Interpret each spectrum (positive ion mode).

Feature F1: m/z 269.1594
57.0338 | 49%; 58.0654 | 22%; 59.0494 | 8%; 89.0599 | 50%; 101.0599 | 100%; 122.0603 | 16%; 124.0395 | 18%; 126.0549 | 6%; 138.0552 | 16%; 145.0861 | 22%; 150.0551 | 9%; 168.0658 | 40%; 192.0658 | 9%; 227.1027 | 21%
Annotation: Ion C11H25O7+, likely [M+H]+ of C11H24O7; structure open. Estimated probability 0.97. Observed at 9.1 min.
Candidates for C11H24O7 [M+H]+, with the chance of each: 1,3-bis[2-(2-hydroxyethoxy)ethoxy]propan-2-ol, OCCOCCOCC(O)COCCOCCO: 0.20 | OCCOCCOCC(CO)OCCOCCO (in silico): 0.04 | something else: 0.76
Assigned peaks: 57.0338: C3H5O+ | 59.0494: C3H7O+ | 89.0599: C4H9O2+ | 101.0599: C5H9O2+ | 145.0861: C7H13O3+

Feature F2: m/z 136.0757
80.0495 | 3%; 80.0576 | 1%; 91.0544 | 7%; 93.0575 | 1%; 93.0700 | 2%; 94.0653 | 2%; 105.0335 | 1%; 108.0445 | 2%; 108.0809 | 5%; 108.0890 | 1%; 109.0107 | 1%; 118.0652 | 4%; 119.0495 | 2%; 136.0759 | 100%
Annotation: Ion formula C8H10NO+; adduct and structure open. Estimated probability 1.00. Observed at 10.1 min.
Assigned peaks: 80.0495: C5H6N+ (loss of C3H4O) | 91.0544: C7H7+ (loss of CH3NO) | 93.0700: C7H9+ (loss of HNCO) | 94.0653: C6H8N+ (loss of C2H2O) | 105.0335: C7H5O+ (loss of CH5N) | 108.0445: C6H6NO+ (loss of C2H4) | 108.0809: C7H10N+ (loss of CO) | 118.0652: C8H8N+ (loss of H2O) | 119.0495: C8H7O+ (loss of NH3) | 136.0759: C8H10NO+ precursor

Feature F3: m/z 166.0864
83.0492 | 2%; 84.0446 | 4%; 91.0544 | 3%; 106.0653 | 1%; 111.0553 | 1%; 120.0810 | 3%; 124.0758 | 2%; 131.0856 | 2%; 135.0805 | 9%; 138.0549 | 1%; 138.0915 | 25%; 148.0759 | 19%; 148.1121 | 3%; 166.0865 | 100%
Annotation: Ion formula C9H12NO2+; adduct and structure open. Estimated probability 0.99. Observed at 9.8 min.
Assigned peaks: 83.0492: C5H7O+ (loss of C4H5NO) | 84.0446: C4H6NO+ (loss of C5H6O) | 91.0544: C7H7+ (loss of C2H5NO2) | 106.0653: C7H8N+ (loss of C2H4O2) | 120.0810: C8H10N+ (loss of CH2O2) | 124.0758: C7H10NO+ (loss of C2H2O) | 138.0549: C7H8NO2+ (loss of C2H4) | 138.0915: C8H12NO+ (loss of CO) | 148.0759: C9H10NO+ (loss of H2O) | 166.0865: C9H12NO2+ precursor

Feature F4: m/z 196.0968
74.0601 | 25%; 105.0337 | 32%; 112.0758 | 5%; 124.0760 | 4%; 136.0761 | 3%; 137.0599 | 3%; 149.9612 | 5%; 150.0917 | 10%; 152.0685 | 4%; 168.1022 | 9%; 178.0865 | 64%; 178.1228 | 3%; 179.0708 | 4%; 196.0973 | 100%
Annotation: Ion C10H14NO3+, likely [M+H]+ of C10H13NO3; structure open. Estimated probability 0.84. Observed at 9.8 min.
Candidates for C10H13NO3 [M+H]+, with the chance of each: CC(NC(=O)c1ccccc1)C(O)O (in silico): 0.13 | N-(1,3-dihydroxypropan-2-yl)benzamide, O=C(NC(CO)CO)c1ccccc1: 0.12 | something else: 0.75
Assigned peaks: 74.0601: C3H8NO+ | 105.0337: C7H5O+ (loss of C3H9NO2) | 112.0758: C6H10NO+ (loss of C4H4O2) | 124.0760: C7H10NO+ (loss of C3H4O2) | 136.0761: C8H10NO+ (loss of C2H4O2) | 137.0599: C8H9O2+ (loss of C2H5NO) | 150.0917: C9H12NO+ (loss of CH2O2) | 168.1022: C9H14NO2+ (loss of CO) | 178.0865: C10H12NO2+ (loss of H2O) | 179.0708: C10H11O3+ (loss of NH3) | 196.0973: C10H14NO3+ precursor

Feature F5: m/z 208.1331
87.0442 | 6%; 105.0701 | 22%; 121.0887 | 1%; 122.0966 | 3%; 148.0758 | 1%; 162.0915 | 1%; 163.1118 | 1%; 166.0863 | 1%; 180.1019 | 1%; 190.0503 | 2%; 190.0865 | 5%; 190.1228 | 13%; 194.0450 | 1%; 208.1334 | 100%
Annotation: Ion formula C12H18NO2+; adduct and structure open. Estimated probability 0.99. Observed at 10.2 min.
Assigned peaks: 87.0442: C4H7O2+ | 105.0701: C8H9+ | 122.0966: C8H12N+ (loss of C4H6O2) | 148.0758: C9H10NO+ (loss of C3H8O) | 162.0915: C10H12NO+ (loss of C2H6O) | 163.1118: C11H15O+ (loss of CH3NO) | 166.0863: C9H12NO2+ (loss of C3H6) | 180.1019: C10H14NO2+ (loss of C2H4) | 190.1228: C12H16NO+ (loss of H2O) | 208.1334: C12H18NO2+ precursor

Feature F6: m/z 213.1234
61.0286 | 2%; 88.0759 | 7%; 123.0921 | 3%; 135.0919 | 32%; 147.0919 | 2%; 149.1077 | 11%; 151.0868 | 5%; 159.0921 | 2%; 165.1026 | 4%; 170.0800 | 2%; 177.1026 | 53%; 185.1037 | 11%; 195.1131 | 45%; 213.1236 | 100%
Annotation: Ion C10H17N2O3+, likely [M+H]+ of C10H16N2O3; structure open. Estimated probability 0.98. Observed at 9.1 min.
Candidates for C10H16N2O3 [M+H]+, with the chance of each: Cc1cnc(C)c(CC(O)C(O)CO)n1 (in silico): 0.08 | 4-(5,6-dimethylpyrazin-2-yl)butane-1,2,3-triol, Cc1ncc(CC(O)C(O)CO)nc1C: 0.07 | Cc1cnc(CC(O)C(O)CO)c(C)n1 (in silico): 0.04 | something else: 0.81
Assigned peaks: 88.0759: C4H10NO+ | 123.0921: C7H11N2+ (loss of C3H6O3) | 135.0919: C8H11N2+ (loss of C2H6O3) | 147.0919: C9H11N2+ (loss of CH6O3) | 149.1077: C9H13N2+ (loss of CH2O2 + H2O) | 151.0868: C8H11N2O+ (loss of C2H6O2) | 159.0921: C10H11N2+ (loss of 3 H2O) | 165.1026: C9H13N2O+ (loss of CH4O2) | 177.1026: C10H13N2O+ (loss of 2 H2O) | 195.1131: C10H15N2O2+ (loss of H2O) | 213.1236: C10H17N2O3+ precursor

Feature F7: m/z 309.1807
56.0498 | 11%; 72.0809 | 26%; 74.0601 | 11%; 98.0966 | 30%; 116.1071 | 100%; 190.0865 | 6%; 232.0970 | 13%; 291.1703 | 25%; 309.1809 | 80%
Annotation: Level 2: Diacetolol | C16H24N2O4 | [M+H]+ | CC(=O)Nc1ccc(OCC(O)CNC(C)C)c(C(C)=O)c1 No standard was run, so an isomer is possible. Observed at 10.3 min.
Assigned peaks: 56.0498: C3H6N+ | 72.0809: C4H10N+ | 74.0601: C3H8NO+ | 98.0966: C6H12N+ | 116.1071: C6H14NO+ | 190.0865: C11H12NO2+ | 232.0970: C13H14NO3+ (loss of C3H11NO) | 291.1703: C16H23N2O3+ (loss of H2O) | 309.1809: C16H25N2O4+ precursor

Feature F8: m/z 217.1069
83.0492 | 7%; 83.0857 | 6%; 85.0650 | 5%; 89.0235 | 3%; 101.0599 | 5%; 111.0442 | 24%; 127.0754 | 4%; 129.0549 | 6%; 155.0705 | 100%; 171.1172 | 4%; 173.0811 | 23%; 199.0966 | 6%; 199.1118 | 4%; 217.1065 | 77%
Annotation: Unassigned. Observed at 10.2 min.

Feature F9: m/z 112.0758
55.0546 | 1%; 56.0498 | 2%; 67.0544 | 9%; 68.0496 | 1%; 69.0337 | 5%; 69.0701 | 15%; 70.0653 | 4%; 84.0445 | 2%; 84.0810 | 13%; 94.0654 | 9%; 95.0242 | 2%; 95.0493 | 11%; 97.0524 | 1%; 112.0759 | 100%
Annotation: Ion formula C6H10NO+; adduct and structure open. Estimated probability 1.00. Observed at 9.4 min.
Assigned peaks: 55.0546: C4H7+ (loss of C2H3NO) | 56.0498: C3H6N+ (loss of C3H4O) | 67.0544: C5H7+ (loss of CH3NO) | 68.0496: C4H6N+ (loss of C2H4O) | 69.0337: C4H5O+ (loss of C2H5N) | 69.0701: C5H9+ (loss of HNCO) | 70.0653: C4H8N+ (loss of C2H2O) | 84.0445: C4H6NO+ (loss of C2H4) | 84.0810: C5H10N+ (loss of CO) | 94.0654: C6H8N+ (loss of H2O) | 95.0493: C6H7O+ (loss of NH3) | 112.0759: C6H10NO+ precursor

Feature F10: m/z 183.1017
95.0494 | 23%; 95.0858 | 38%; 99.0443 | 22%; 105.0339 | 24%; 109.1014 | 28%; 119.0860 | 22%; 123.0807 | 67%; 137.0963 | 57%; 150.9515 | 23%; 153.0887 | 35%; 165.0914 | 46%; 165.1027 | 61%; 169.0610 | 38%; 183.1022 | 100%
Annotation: Ion formula C10H15O3+; adduct and structure open. Estimated probability 1.00. Observed at 9.5 min.
Candidates for C10H14O3 [M+H]+, with the chance of each: 5-oxo-1,2-campholide, CC12CC(=O)C(CC(=O)O1)C2(C)C: 0.09 | 7,7-dimethyl-2-oxobicyclo[2.2.1]heptane-1-carboxylic acid, CC1(C)C2CCC1(C(=O)O)C(=O)C2: 0.04 | C=C(C)C1CCC2OC(=O)CC2O1: 0.04 | something else: 0.83
Assigned peaks: 95.0494: C6H7O+ (loss of C4H8O2) | 95.0858: C7H11+ (loss of C3H4O3) | 99.0443: C5H7O2+ (loss of C5H8O) | 105.0339: C7H5O+ (loss of C3H10O2) | 109.1014: C8H13+ (loss of C2H2O3) | 119.0860: C9H11+ (loss of CH2O2 + H2O) | 123.0807: C8H11O+ (loss of C2H4O2) | 137.0963: C9H13O+ (loss of CH2O2) | 165.0914: C10H13O2+ (loss of H2O) | 183.1022: C10H15O3+ precursor

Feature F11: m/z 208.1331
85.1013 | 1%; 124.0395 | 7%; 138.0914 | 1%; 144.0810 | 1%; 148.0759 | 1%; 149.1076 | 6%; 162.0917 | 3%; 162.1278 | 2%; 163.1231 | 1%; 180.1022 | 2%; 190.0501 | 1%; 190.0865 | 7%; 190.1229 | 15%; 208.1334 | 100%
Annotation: Ion formula C12H18NO2+; adduct and structure open. Estimated probability 1.00. Observed at 9.8 min.
Assigned peaks: 85.1013: C6H13+ | 124.0395: C6H6NO2+ (loss of C6H12) | 138.0914: C8H12NO+ (loss of C4H6O) | 144.0810: C10H10N+ (loss of C2H8O2) | 148.0759: C9H10NO+ (loss of C3H8O) | 162.0917: C10H12NO+ (loss of C2H6O) | 162.1278: C11H16N+ (loss of CH2O2) | 180.1022: C10H14NO2+ (loss of C2H4) | 190.1229: C12H16NO+ (loss of H2O) | 208.1334: C12H18NO2+ precursor

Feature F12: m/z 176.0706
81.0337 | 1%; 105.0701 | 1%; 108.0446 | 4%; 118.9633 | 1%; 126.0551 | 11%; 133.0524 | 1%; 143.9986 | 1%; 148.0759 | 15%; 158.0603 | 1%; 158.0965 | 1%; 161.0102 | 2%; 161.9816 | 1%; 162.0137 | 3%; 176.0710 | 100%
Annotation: Ion formula C10H10NO2+; adduct and structure open. Estimated probability 0.99. Observed at 9.2 min.
Assigned peaks: 81.0337: C5H5O+ (loss of C5H5NO) | 108.0446: C6H6NO+ (loss of C4H4O) | 126.0551: C6H8NO2+ (loss of C4H2) | 148.0759: C9H10NO+ (loss of CO) | 158.0603: C10H8NO+ (loss of H2O) | 176.0710: C10H10NO2+ precursor

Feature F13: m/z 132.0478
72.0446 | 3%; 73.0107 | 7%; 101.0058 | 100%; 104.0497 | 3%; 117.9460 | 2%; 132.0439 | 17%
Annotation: Ion formula C5H10NOS+; adduct and structure open. Estimated probability 1.00. Observed at 9.6 min.
Assigned peaks: 73.0107: C3H5S+ (loss of C2H5NO) | 101.0058: C4H5OS+ (loss of CH5N)

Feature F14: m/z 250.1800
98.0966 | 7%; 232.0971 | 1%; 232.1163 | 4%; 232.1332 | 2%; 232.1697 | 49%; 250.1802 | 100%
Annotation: Ion C15H24NO2+, likely [M+H]+ of C15H23NO2; structure open. Estimated probability 0.96. Observed at 9.8 min.
Assigned peaks: 98.0966: C6H12N+ | 232.1697: C15H22NO+ (loss of H2O) | 250.1802: C15H24NO2+ precursor

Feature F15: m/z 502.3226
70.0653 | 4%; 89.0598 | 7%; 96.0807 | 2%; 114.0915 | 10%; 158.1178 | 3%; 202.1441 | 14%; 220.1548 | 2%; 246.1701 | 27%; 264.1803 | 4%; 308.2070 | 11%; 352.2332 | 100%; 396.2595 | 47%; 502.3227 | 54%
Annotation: Ion C22H48NO11+, likely [M+H]+ of C22H47NO11; structure open. Class: Benzene and substituted derivatives. Estimated probability 0.97. Observed at 10.1 min.
Candidates for C22H47NO11 [M+H]+, with the chance of each: OCCOCCOCCOCCN(CCOCCOCCO)CCOCCOCCOCCO (in silico): 0.16 | OCCOCCOCCOCCOCCNCCOCCOCCOCCOCCOCCO: 0.04 | something else: 0.80
Assigned peaks: 89.0598: C4H9O2+ | 114.0915: C6H12NO+ | 202.1441: C10H20NO3+ | 246.1701: C12H24NO4+ | 264.1803: C12H26NO5+ | 308.2070: C14H30NO6+ | 352.2332: C16H34NO7+ | 396.2595: C18H38NO8+ | 502.3227: C22H48NO11+ precursor

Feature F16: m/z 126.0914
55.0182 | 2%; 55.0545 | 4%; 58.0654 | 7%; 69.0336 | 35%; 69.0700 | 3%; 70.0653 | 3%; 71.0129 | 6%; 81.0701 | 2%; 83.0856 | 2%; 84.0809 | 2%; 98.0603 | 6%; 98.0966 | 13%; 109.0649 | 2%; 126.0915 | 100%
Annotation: Ion formula C7H12NO+; adduct and structure open. Estimated probability 0.99. Observed at 9.8 min.
Assigned peaks: 55.0182: C3H3O+ (loss of C4H9N) | 55.0545: C4H7+ (loss of C3H5NO) | 58.0654: C3H8N+ (loss of C4H4O) | 69.0336: C4H5O+ (loss of C3H7N) | 69.0700: C5H9+ (loss of C2H3NO) | 70.0653: C4H8N+ (loss of C3H4O) | 81.0701: C6H9+ (loss of CH3NO) | 83.0856: C6H11+ (loss of HNCO) | 84.0809: C5H10N+ (loss of C2H2O) | 98.0603: C5H8NO+ (loss of C2H4) | 98.0966: C6H12N+ (loss of CO) | 109.0649: C7H9O+ (loss of NH3) | 126.0915: C7H12NO+ precursor

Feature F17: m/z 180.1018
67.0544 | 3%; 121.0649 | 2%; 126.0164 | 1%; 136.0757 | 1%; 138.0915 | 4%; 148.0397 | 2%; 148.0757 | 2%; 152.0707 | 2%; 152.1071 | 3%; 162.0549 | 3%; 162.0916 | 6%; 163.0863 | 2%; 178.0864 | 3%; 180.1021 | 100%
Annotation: Ion formula C10H14NO2+; adduct and structure open. Estimated probability 0.96. Observed at 9.6 min.
Assigned peaks: 67.0544: C5H7+ | 121.0649: C8H9O+ (loss of C2H5NO) | 136.0757: C8H10NO+ (loss of C2H4O) | 138.0915: C8H12NO+ (loss of C2H2O) | 148.0757: C9H10NO+ (loss of CH4O) | 152.0707: C8H10NO2+ (loss of C2H4) | 152.1071: C9H14NO+ (loss of CO) | 162.0916: C10H12NO+ (loss of H2O) | 180.1021: C10H14NO2+ precursor

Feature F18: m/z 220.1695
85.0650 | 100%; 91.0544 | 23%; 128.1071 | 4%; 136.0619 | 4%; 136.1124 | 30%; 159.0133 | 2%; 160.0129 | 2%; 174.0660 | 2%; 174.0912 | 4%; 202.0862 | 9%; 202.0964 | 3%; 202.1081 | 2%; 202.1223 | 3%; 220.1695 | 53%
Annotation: Ion formula C14H22NO+; adduct and structure open. Estimated probability 0.99. Observed at 9.1 min.
Candidates, with the chance of each: CC(=O)CCC[N+](C)(C)Cc1ccccc1 as [M]+ (in silico): 0.14 | 5-[benzyl(ethyl)amino]pentan-2-one, CCN(CCCC(C)=O)Cc1ccccc1 as [M+H]+: 0.12 | something else: 0.74
Assigned peaks: 85.0650: C5H9O+ | 91.0544: C7H7+ | 128.1071: C7H14NO+ (loss of C7H8) | 136.1124: C9H14N+ (loss of C5H8O) | 220.1695: C14H22NO+ precursor

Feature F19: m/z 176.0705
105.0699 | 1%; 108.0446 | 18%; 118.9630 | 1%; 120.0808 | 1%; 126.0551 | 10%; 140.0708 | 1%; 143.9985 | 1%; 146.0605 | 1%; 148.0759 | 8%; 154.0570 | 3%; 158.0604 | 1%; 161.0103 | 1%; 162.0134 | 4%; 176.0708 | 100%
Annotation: Ion formula C10H10NO2+; adduct and structure open. Estimated probability 0.99. Observed at 10.0 min.
Assigned peaks: 105.0699: C8H9+ (loss of C2HNO2) | 108.0446: C6H6NO+ (loss of C4H4O) | 120.0808: C8H10N+ (loss of C2O2) | 126.0551: C6H8NO2+ (loss of C4H2) | 148.0759: C9H10NO+ (loss of CO) | 158.0604: C10H8NO+ (loss of H2O) | 176.0708: C10H10NO2+ precursor

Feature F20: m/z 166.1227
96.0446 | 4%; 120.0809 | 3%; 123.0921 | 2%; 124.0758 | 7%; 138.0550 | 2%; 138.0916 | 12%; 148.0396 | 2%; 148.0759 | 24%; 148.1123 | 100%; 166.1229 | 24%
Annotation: Ion formula C10H16NO+; adduct and structure open. Estimated probability 1.00. Observed at 9.3 min.
Assigned peaks: 124.0758: C7H10NO+ (loss of C3H6) | 138.0916: C8H12NO+ (loss of C2H4) | 148.1123: C10H14N+ (loss of H2O) | 166.1229: C10H16NO+ precursor

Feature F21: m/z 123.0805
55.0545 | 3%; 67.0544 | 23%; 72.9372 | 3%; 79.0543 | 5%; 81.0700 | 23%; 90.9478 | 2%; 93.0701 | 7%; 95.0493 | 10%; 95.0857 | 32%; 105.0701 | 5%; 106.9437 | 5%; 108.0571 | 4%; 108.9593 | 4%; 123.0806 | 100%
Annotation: Ion C8H11O+, likely [M+H]+ of C8H10O; structure open. Estimated probability 0.96. Observed at 10.4 min.
Candidates for C8H10O [M+H]+, with the chance of each: 3,4-Xylenol, Cc1ccc(O)cc1C: 0.06 | 2-Methylbenzyl alcohol, Cc1ccccc1CO: 0.04 | 2,4-dimethylphenol, Cc1ccc(O)c(C)c1: 0.04 | 4-Ethylphenol, CCc1ccc(O)cc1: 0.04 | 2,6-Xylenol, Cc1cccc(C)c1O: 0.04 | something else: 0.78
Assigned peaks: 55.0545: C4H7+ (loss of C4H4O) | 67.0544: C5H7+ (loss of C3H4O) | 79.0543: C6H7+ (loss of C2H4O) | 81.0700: C6H9+ (loss of C2H2O) | 93.0701: C7H9+ (loss of CH2O) | 95.0493: C6H7O+ (loss of C2H4) | 95.0857: C7H11+ (loss of CO) | 105.0701: C8H9+ (loss of H2O) | 108.0571: C7H8O+• | 123.0806: C8H11O+ precursor

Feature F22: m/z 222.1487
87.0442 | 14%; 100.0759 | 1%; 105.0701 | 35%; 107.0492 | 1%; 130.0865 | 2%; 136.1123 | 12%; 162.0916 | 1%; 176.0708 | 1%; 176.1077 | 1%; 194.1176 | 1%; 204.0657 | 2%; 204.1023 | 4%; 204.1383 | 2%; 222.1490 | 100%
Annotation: Ion formula C13H20NO2+; adduct and structure open. Estimated probability 1.00. Observed at 10.2 min.
Assigned peaks: 87.0442: C4H7O2+ | 105.0701: C8H9+ | 130.0865: C6H12NO2+ (loss of C7H8) | 136.1123: C9H14N+ (loss of C4H6O2) | 176.1077: C11H14NO+ (loss of C2H6O) | 204.1383: C13H18NO+ (loss of H2O) | 222.1490: C13H20NO2+ precursor

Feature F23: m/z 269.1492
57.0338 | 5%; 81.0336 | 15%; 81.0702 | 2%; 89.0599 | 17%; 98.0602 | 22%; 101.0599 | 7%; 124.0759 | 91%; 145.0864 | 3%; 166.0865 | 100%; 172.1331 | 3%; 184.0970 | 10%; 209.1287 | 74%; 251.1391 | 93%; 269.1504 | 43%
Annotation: Ion C13H21N2O4+, likely [M+H]+ of C13H20N2O4; structure open. Estimated probability 0.78. Observed at 10.2 min.
Candidates for C13H20N2O4 [M+H]+, with the chance of each: O=C(O)CC(CCN1CCCC1=O)N1CCCC1=O (in silico): 0.15 | something else: 0.85
Assigned peaks: 57.0338: C3H5O+ | 81.0336: C5H5O+ | 89.0599: C4H9O2+ | 98.0602: C5H8NO+ | 101.0599: C5H9O2+ | 124.0759: C7H10NO+ | 166.0865: C9H12NO2+ | 184.0970: C9H14NO3+ (loss of C4H7NO) | 209.1287: C11H17N2O2+ (loss of C2H4O2) | 251.1391: C13H19N2O3+ (loss of H2O) | 269.1504: C13H21N2O4+ precursor

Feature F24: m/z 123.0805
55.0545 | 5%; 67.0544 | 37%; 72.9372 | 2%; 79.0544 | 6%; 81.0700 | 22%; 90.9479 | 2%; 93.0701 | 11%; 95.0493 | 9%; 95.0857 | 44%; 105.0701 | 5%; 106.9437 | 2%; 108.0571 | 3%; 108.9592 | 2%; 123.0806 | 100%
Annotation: Ion formula C8H11O+; adduct and structure open. Estimated probability 1.00. Observed at 10.1 min.
Assigned peaks: 55.0545: C4H7+ (loss of C4H4O) | 67.0544: C5H7+ (loss of C3H4O) | 79.0544: C6H7+ (loss of C2H4O) | 81.0700: C6H9+ (loss of C2H2O) | 93.0701: C7H9+ (loss of CH2O) | 95.0493: C6H7O+ (loss of C2H4) | 95.0857: C7H11+ (loss of CO) | 105.0701: C8H9+ (loss of H2O) | 123.0806: C8H11O+ precursor

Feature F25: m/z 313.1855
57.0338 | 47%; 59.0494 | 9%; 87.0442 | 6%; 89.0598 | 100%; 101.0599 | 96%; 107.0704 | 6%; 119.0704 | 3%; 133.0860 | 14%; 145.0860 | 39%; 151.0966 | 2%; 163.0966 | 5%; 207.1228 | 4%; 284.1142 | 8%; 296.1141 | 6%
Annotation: Ion C13H29O8+, likely [M+H]+ of C13H28O8; structure open. Class: Glycerolipids. Estimated probability 1.00. Observed at 10.2 min.
Candidates for C13H28O8 [M+H]+, with the chance of each: OCCOCCOCCOCC(O)COCCOCCO (in silico): 0.13 | OCCOCCOCCOCC(CO)OCCOCCO: 0.08 | OCCOCCOCC(COCCO)OCCOCCO: 0.04 | pentaerythritol ethoxylate (3/4 EO/OH), OCCOCC(COCCO)(COCCO)COCCO: 0.03 | something else: 0.72
Assigned peaks: 57.0338: C3H5O+ | 59.0494: C3H7O+ | 87.0442: C4H7O2+ | 89.0598: C4H9O2+ | 101.0599: C5H9O2+ | 107.0704: C4H11O3+ | 133.0860: C6H13O3+ | 145.0860: C7H13O3+ | 163.0966: C7H15O4+

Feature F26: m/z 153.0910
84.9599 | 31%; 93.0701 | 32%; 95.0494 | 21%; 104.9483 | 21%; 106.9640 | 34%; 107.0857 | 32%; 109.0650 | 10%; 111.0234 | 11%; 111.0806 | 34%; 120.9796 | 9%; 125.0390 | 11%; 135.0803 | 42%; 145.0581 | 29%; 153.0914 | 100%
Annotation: Ion formula C9H13O2+; adduct and structure open. Estimated probability 0.96. Observed at 10.4 min.
Assigned peaks: 93.0701: C7H9+ (loss of C2H4O2) | 95.0494: C6H7O+ (loss of C3H6O) | 107.0857: C8H11+ (loss of CH2O2) | 109.0650: C7H9O+ (loss of C2H4O) | 111.0806: C7H11O+ (loss of C2H2O) | 135.0803: C9H11O+ (loss of H2O) | 153.0914: C9H13O2+ precursor

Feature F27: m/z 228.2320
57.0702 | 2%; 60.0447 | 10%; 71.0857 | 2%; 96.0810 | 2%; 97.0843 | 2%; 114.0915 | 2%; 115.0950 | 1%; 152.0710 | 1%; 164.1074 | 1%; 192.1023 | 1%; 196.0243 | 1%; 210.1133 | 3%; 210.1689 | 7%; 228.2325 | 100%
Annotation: Ion C14H30NO+, likely [M+H]+ of C14H29NO; structure open. Estimated probability 0.93. Observed at 9.1 min.
Candidates for C14H29NO [M+H]+, with the chance of each: N-dodecylacetamide, CCCCCCCCCCCCNC(C)=O: 0.40 | something else: 0.60
Assigned peaks: 57.0702: C4H9+ | 60.0447: C2H6NO+ | 71.0857: C5H11+ | 96.0810: C6H10N+ | 114.0915: C6H12NO+ | 228.2325: C14H30NO+ precursor

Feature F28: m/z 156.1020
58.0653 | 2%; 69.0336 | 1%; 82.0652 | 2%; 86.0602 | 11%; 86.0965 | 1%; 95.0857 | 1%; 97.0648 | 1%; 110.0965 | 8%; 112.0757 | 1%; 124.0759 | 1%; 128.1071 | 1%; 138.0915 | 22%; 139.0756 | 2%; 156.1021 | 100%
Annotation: Ion C8H14NO2+, likely [M+H]+ of C8H13NO2; structure open. Estimated probability 0.79. Observed at 9.6 min.
Assigned peaks: 58.0653: C3H8N+ (loss of C5H6O2) | 69.0336: C4H5O+ (loss of C4H9NO) | 82.0652: C5H8N+ (loss of C3H6O2) | 86.0602: C4H8NO+ (loss of C4H6O) | 86.0965: C5H12N+ (loss of C3H2O2) | 95.0857: C7H11+ (loss of CH3NO2) | 97.0648: C6H9O+ (loss of C2H5NO) | 110.0965: C7H12N+ (loss of CH2O2) | 112.0757: C6H10NO+ (loss of C2H4O) | 124.0759: C7H10NO+ (loss of CH4O) | 128.1071: C7H14NO+ (loss of CO) | 138.0915: C8H12NO+ (loss of H2O) | 139.0756: C8H11O2+ (loss of NH3) | 156.1021: C8H14NO2+ precursor

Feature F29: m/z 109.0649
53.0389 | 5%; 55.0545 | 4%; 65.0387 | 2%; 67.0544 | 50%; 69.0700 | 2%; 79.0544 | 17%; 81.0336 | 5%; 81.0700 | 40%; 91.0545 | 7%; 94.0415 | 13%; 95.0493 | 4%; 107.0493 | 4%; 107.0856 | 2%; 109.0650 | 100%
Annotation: Ion formula C7H9O+; adduct and structure open. Estimated probability 1.00. Observed at 9.7 min.
Assigned peaks: 53.0389: C4H5+ (loss of C3H4O) | 55.0545: C4H7+ (loss of C3H2O) | 65.0387: C5H5+ (loss of C2H4O) | 67.0544: C5H7+ (loss of C2H2O) | 79.0544: C6H7+ (loss of CH2O) | 81.0336: C5H5O+ (loss of C2H4) | 81.0700: C6H9+ (loss of CO) | 91.0545: C7H7+ (loss of H2O) | 94.0415: C6H6O+• | 95.0493: C6H7O+ (loss of CH2) | 109.0650: C7H9O+ precursor

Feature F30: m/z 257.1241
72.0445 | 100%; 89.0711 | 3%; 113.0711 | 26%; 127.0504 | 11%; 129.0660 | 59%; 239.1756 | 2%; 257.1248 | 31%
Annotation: Ion formula C10H17N4O4+; adduct and structure open. Estimated probability 0.99. Observed at 10.5 min.
Assigned peaks: 72.0445: C3H6NO+ | 113.0711: C5H9N2O+ | 127.0504: C5H7N2O2+ | 129.0660: C5H9N2O2+ | 257.1248: C10H17N4O4+ precursor

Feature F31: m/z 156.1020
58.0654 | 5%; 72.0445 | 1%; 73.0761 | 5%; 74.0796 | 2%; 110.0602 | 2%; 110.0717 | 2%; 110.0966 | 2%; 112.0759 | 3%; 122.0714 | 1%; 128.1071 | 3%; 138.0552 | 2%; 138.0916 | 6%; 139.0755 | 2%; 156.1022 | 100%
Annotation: Ion formula C8H14NO2+; adduct and structure open. Estimated probability 0.96. Observed at 9.0 min.
Assigned peaks: 58.0654: C3H8N+ (loss of C5H6O2) | 72.0445: C3H6NO+ (loss of C5H8O) | 110.0602: C6H8NO+ (loss of C2H6O) | 110.0966: C7H12N+ (loss of CH2O2) | 112.0759: C6H10NO+ (loss of C2H4O) | 128.1071: C7H14NO+ (loss of CO) | 138.0916: C8H12NO+ (loss of H2O) | 139.0755: C8H11O2+ (loss of NH3) | 156.1022: C8H14NO2+ precursor

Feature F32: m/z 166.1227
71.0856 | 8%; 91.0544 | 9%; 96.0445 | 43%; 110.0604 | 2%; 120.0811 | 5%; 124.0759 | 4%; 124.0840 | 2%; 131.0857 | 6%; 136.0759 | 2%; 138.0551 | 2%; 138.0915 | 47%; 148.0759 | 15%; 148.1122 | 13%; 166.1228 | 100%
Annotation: Ion formula C10H16NO+; adduct and structure open. Estimated probability 0.99. Observed at 10.0 min.
Assigned peaks: 71.0856: C5H11+ (loss of C5H5NO) | 91.0544: C7H7+ (loss of C3H9NO) | 96.0445: C5H6NO+ (loss of C5H10) | 110.0604: C6H8NO+ (loss of C4H8) | 120.0811: C8H10N+ (loss of C2H6O) | 124.0759: C7H10NO+ (loss of C3H6) | 131.0857: C10H11+ (loss of H2O + NH3) | 136.0759: C8H10NO+ (loss of C2H6) | 138.0915: C8H12NO+ (loss of C2H4) | 148.1122: C10H14N+ (loss of H2O) | 166.1228: C10H16NO+ precursor

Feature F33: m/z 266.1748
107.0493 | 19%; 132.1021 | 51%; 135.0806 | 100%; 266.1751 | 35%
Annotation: Ion formula C15H24NO3+; adduct and structure open. Estimated probability 1.00. Observed at 9.0 min.
Assigned peaks: 107.0493: C7H7O+ | 132.1021: C6H14NO2+ | 135.0806: C9H11O+ | 266.1751: C15H24NO3+ precursor

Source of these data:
Acquired on: Q Exactive HF
Preparation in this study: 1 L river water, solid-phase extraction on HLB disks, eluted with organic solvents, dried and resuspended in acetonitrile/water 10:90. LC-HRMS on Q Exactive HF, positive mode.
Material: river surface water
Method: LC-HRMS Q Exactive HF, positive mode
Setting: river, Luxembourg monitoring
Extract: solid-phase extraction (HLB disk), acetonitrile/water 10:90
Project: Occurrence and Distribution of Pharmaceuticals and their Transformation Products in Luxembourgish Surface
